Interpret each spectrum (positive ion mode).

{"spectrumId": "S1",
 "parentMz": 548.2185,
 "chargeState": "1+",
 "ions": [[75.044,3],[83.049,10,"C5H7O+"],[85.029,15,"C4H5O2+"],[87.044,2],[95.013,2],[97.029,3],[99.044,4],[111.044,13,"C6H7O2+"],[113.023,10,"C5H5O3+"],[117.055,2],[127.039,6,"C6H7O3+"],[129.055,4,"C6H9O3+"],[131.034,7,"C5H7O4+"],[141.018,2],[145.050,5,"C6H9O4+"],[155.034,100,"C7H7O4+"],[159.029,6,"C6H7O5+"],[173.045,31,"C7H9O5+"],[191.055,12,"C7H11O6+"],[283.082,3],[301.092,4,"C13H17O8+"]]}
-> C20H38NO16+; most likely C20H34O16 as [M+NH4]+. No structure assigned. Likely class: Organooxygen compounds. Estimated probability 0.99. Elutes at 1.0 min.

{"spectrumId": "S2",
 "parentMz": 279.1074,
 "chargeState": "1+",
 "ions": [[75.044,100,"C3H7O2+"],[81.034,8,"C5H5O+"],[83.049,35,"C5H7O+"],[85.029,75,"C4H5O2+"],[87.044,16,"C4H7O2+"],[95.049,18,"C6H7O+"],[97.028,41,"C5H5O2+"],[99.044,13,"C5H7O2+"],[101.060,27,"C5H9O2+"],[103.039,7,"C4H7O3+"],[111.044,40,"C6H7O2+"],[113.060,9,"C6H9O2+"],[115.039,45,"C5H7O3+"],[125.060,7,"C7H9O2+"],[127.039,19,"C6H7O3+"],[129.055,32,"C6H9O3+"],[133.050,34,"C5H9O4+"],[137.060,11,"C8H9O2+"],[139.039,16,"C7H7O3+"],[141.018,7,"C6H5O4+"],[147.066,8,"C6H11O4+"],[147.092,27],[149.024,14,"C8H5O3+"],[169.050,15,"C8H9O4+"],[181.086,7,"C10H13O3+ (CH6O5 lost)"],[200.985,9],[261.124,23],[261.160,10]]}
-> The ion is C11H19O8+. Estimated probability 0.97. Elutes at 1.0 min.

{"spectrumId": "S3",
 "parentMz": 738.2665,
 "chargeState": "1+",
 "ions": [[81.034,91,"C5H5O+"],[85.029,24,"C4H5O2+"],[97.028,63,"C5H5O2+"],[99.044,46,"C5H7O2+"],[103.039,10,"C4H7O3+"],[109.028,5,"C6H5O2+"],[111.044,11,"C6H7O2+"],[113.024,9,"C5H5O3+"],[113.060,100,"C6H9O2+"],[115.039,33,"C5H7O3+"],[127.039,36,"C6H7O3+"],[133.050,24,"C5H9O4+"],[141.055,7,"C7H9O3+"],[143.070,13,"C7H11O3+"],[145.049,23,"C6H9O4+"],[149.045,51,"C5H9O5+"],[157.049,6,"C7H9O4+"],[159.065,100,"C7H11O4+"],[169.050,7,"C8H9O4+"],[211.060,18,"C10H11O5+"],[229.072,12,"C10H13O6+"],[241.071,25,"C11H13O6+"],[247.081,11,"C10H15O7+"],[259.081,12,"C11H15O7+"],[263.076,16,"C10H15O8+"],[265.092,16,"C10H17O8+"],[293.087,7,"C11H17O9+"],[325.113,14,"C12H21O10+"]]}
-> C27H48NO22+; most likely C27H44O22 as [M+NH4]+. No structure assigned. Estimated probability 0.81. Elutes at 1.1 min.

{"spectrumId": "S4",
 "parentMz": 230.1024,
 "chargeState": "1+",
 "ions": [[84.045,2],[85.029,3],[86.097,9,"C5H12N+"],[98.060,2],[102.055,2],[107.049,7,"C7H7O+"],[110.060,3],[116.071,2],[121.065,4,"C8H9O+"],[126.055,2],[128.071,2],[130.123,2],[138.055,4,"C7H8NO2+ (C3H8O3 lost)"],[149.060,11,"C9H9O2+ (CH7NO3 lost)"],[152.070,3],[153.055,6,"C8H9O3+ (C2H7NO2 lost)"],[156.102,2],[167.070,70,"C9H11O3+ (CH5NO2 lost)"],[170.081,3],[177.055,11,"C10H9O3+ (2 H2O + NH3 lost)"],[185.165,4],[195.065,21,"C10H11O4+ (H2O + NH3 lost)"],[195.102,3],[207.008,2],[212.091,3],[212.127,4],[213.076,100,"C10H13O5+ (NH3 lost)"],[230.099,14]]}
-> The ion is C10H16NO5+. Estimated probability 1.00. Elutes at 1.1 min.

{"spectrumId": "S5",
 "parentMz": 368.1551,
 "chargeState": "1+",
 "ions": [[83.049,5,"C5H7O+"],[84.045,33,"C4H6NO+"],[85.028,3],[87.044,3],[96.044,4],[97.028,4],[98.060,8,"C5H8NO+"],[99.044,4],[110.060,3],[111.044,8,"C6H7O2+"],[126.055,100,"C6H8NO2+"],[127.039,4],[138.055,79,"C7H8NO2+"],[140.071,3],[144.066,16,"C6H10NO3+"],[154.050,3],[160.097,4,"C7H14NO3+"],[168.066,20,"C8H10NO3+"],[176.092,4],[186.076,20,"C8H12NO4+"],[204.087,68,"C8H14NO5+"],[208.117,3],[231.084,4],[323.124,3],[332.117,3],[333.103,5],[350.126,7],[351.119,13]]}
-> C14H26NO10+; most likely C14H25NO10 as [M+H]+. No structure assigned. Estimated probability 0.95. Elutes at 1.1 min.

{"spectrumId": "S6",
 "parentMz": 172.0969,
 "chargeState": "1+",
 "ions": [[83.049,6,"C5H7O+ (C3H7NO2 lost)"],[84.045,3,"C4H6NO+ (C4H8O2 lost)"],[84.081,3,"C5H10N+ (C3H4O3 lost)"],[85.065,13,"C5H9O+ (C3H5NO2 lost)"],[89.940,3],[95.049,9,"C6H7O+ (C2H7NO2 lost)"],[96.044,65,"C5H6NO+ (C3H8O2 lost)"],[97.029,3,"C5H5O2+ (C3H9NO lost)"],[98.060,10,"C5H8NO+ (C3H6O2 lost)"],[107.950,5],[109.101,5],[110.060,9,"C6H8NO+ (C2H6O2 lost)"],[111.044,4,"C6H7O2+ (C2H7NO lost)"],[112.039,7,"C5H6NO2+ (C3H8O lost)"],[112.076,16,"C6H10NO+ (C2H4O2 lost)"],[113.060,59,"C6H9O2+ (C2H5NO lost)"],[121.008,9],[125.961,4],[126.055,2],[126.091,5,"C7H12NO+ (CH2O2 lost)"],[130.086,13,"C6H12NO2+ (C2H2O lost)"],[130.966,13],[131.071,3,"C6H11O3+ (C2H3N lost)"],[139.018,9],[140.071,3,"C7H10NO2+ (CH4O lost)"],[148.977,17],[154.086,30,"C8H12NO2+ (H2O lost)"],[172.097,100,"C8H14NO3+ (precursor)"]]}
-> The ion is C8H14NO3+. Estimated probability 0.99. Elutes at 1.3 min.

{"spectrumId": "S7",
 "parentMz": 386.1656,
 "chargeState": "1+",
 "ions": [[75.044,8,"C3H7O2+"],[83.049,19,"C5H7O+"],[85.029,38,"C4H5O2+"],[87.044,18,"C4H7O2+"],[97.028,10,"C5H5O2+"],[99.044,24,"C5H7O2+"],[111.044,25,"C6H7O2+"],[113.023,18,"C5H5O3+"],[115.039,8,"C5H7O3+"],[127.039,25,"C6H7O3+"],[129.055,10,"C6H9O3+"],[131.034,11,"C5H7O4+"],[143.070,7,"C7H11O3+"],[145.049,8,"C6H9O4+"],[155.034,100,"C7H7O4+"],[157.050,9,"C7H9O4+"],[159.029,6,"C6H7O5+"],[159.066,9,"C7H11O4+"],[173.045,36,"C7H9O5+"],[187.060,7,"C8H11O5+"],[191.055,8,"C7H11O6+"],[287.093,6],[305.103,9],[333.098,15],[351.071,8],[351.111,19],[369.123,16],[386.166,8,"C14H28NO11+ (precursor)"]]}
-> C14H28NO11+; most likely C14H24O11 as [M+NH4]+. No structure assigned. Likely class: Organooxygen compounds. Estimated probability 0.99. Elutes at 1.4 min.

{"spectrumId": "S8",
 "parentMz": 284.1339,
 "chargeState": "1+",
 "ions": [[95.013,5,"C5H3O2+"],[97.028,5,"C5H5O2+"],[103.039,9,"C4H7O3+"],[111.044,2],[115.039,5,"C5H7O3+"],[121.029,2],[127.039,100,"C6H7O3+"],[139.039,6,"C7H7O3+"],[157.050,3],[167.034,5,"C8H7O4+"],[169.050,2],[181.049,2],[185.045,8,"C8H9O5+ (C2H13NO3 lost)"],[199.060,13,"C9H11O5+ (CH11NO3 lost)"],[217.071,3],[235.081,15,"C9H15O7+ (CH7NO lost)"],[239.150,2]]}
-> C10H22NO8+; most likely C10H18O8 as [M+NH4]+. No structure assigned. Likely class: Organooxygen compounds. Estimated probability 0.99. Elutes at 1.5 min.
Chance of each structure for C10H18O8 [M+NH4]+: COC(=O)C1(OC)CC(O)C(O)C(C(O)CO)O1 (in silico), p=16% | COC1(C(=O)O)CC(O)CC(C(O)C(O)CO)O1, p=4% | something else, p=80%

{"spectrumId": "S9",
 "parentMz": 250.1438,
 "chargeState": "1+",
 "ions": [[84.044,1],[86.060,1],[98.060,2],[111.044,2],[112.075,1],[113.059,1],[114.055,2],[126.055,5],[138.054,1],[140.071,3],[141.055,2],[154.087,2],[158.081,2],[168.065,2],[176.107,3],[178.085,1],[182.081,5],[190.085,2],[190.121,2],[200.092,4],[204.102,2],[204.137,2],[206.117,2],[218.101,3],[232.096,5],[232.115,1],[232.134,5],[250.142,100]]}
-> Unknown. Elutes at 1.7 min.

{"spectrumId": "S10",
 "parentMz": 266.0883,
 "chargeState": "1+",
 "ions": [[85.030,3],[99.044,4],[111.044,3],[113.024,3],[127.039,4,"C6H7O3+"],[128.071,3],[136.062,45,"C5H6N5+"],[148.063,3],[162.078,11,"C7H8N5+"],[164.144,5],[181.085,3],[188.057,98,"C8H6N5O+ (C2H6O3 lost)"],[192.052,21,"C7H6N5O2+ (C3H6O2 lost)"],[192.101,3],[195.102,5],[199.061,3],[206.067,8,"C8H8N5O2+ (C2H4O2 lost)"],[206.116,5],[207.114,3],[220.082,32,"C9H10N5O2+ (CH2O2 lost)"],[220.132,5],[221.129,4],[234.061,15,"C9H8N5O3+ (CH4O lost)"],[248.092,9],[248.128,16],[248.164,4],[249.122,5],[266.087,100,"C10H12N5O4+ (precursor)"]]}
-> C10H12N5O4+; most likely C10H11N5O4 as [M+H]+. No structure assigned. Likely class: Carboxylic acids and derivatives. Estimated probability 0.95. Elutes at 1.9 min.
Chance of each structure for C10H11N5O4 [M+H]+: COC(=O)CC(Nc1ncnc2nc[nH]c12)C(=O)O (in silico), p=10% | 2-(7H-purin-6-ylamino)pentanedioic acid, O=C(O)CCC(Nc1ncnc2nc[nH]c12)C(=O)O, p=4% | something else, p=86%

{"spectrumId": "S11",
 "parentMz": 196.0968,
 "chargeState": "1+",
 "ions": [[87.044,5],[91.054,8,"C7H7+"],[103.039,5],[117.055,21],[119.049,20,"C8H7O+ (C2H7NO2 lost)"],[136.076,100,"C8H10NO+ (C2H4O2 lost)"],[137.060,52,"C8H9O2+ (C2H5NO lost)"],[147.044,12,"C9H7O2+ (CH7NO lost)"],[150.091,3],[164.071,4],[178.086,6],[179.070,25,"C10H11O3+ (NH3 lost)"],[196.097,13,"C10H14NO3+ (precursor)"]]}
-> Formula C10H13NO3, ion [M+H]+. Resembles Tyrosine methyl ester (COC(=O)C(N)Cc1ccc(O)cc1) but not peak for peak; possibly an isomer. Belongs to Organic acids and derivatives > Carboxylic acids and derivatives. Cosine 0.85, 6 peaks. Elutes at 2.0 min.

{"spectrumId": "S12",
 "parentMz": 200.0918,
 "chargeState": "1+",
 "ions": [[80.050,7,"C5H6N+"],[81.034,33,"C5H5O+"],[84.045,7,"C4H6NO+"],[85.065,5,"C5H9O+"],[88.076,8,"C4H10NO+"],[97.065,6,"C6H9O+"],[98.060,38,"C5H8NO+"],[109.028,8,"C6H5O2+ (C3H9NO2 lost)"],[112.076,17,"C6H10NO+ (C3H4O3 lost)"],[113.060,12,"C6H9O2+ (C3H5NO2 lost)"],[123.044,6,"C7H7O2+ (C2H7NO2 lost)"],[126.055,63,"C6H8NO2+ (C3H6O2 lost)"],[126.091,6,"C7H12NO+ (C2H2O3 lost)"],[127.039,6,"C6H7O3+ (C3H7NO lost)"],[128.951,13],[130.086,6,"C6H12NO2+ (C3H2O2 lost)"],[140.071,89,"C7H10NO2+ (C2H4O2 lost)"],[141.055,36,"C7H9O3+ (C2H5NO lost)"],[146.961,6],[150.055,6,"C8H8NO2+ (CH6O2 lost)"],[154.032,7],[154.086,10,"C8H12NO2+ (CH2O2 lost)"],[158.081,100,"C7H12NO3+ (C2H2O lost)"],[158.961,6],[168.066,16,"C8H10NO3+ (CH4O lost)"],[182.081,12,"C9H12NO3+ (H2O lost)"],[182.117,14],[200.092,40,"C9H14NO4+ (precursor)"]]}
-> The ion is C9H14NO4+. Estimated probability 1.00. Elutes at 2.1 min.

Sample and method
Source given for the study: environmental samples
Instrument: Q Exactive
Study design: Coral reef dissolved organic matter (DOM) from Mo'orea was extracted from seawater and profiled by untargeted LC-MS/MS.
Material: seawater DOM (PPL extract)
Method: Q Exactive LC-MS/MS, PPL extract
Setting: coral reef, Mo'orea
Data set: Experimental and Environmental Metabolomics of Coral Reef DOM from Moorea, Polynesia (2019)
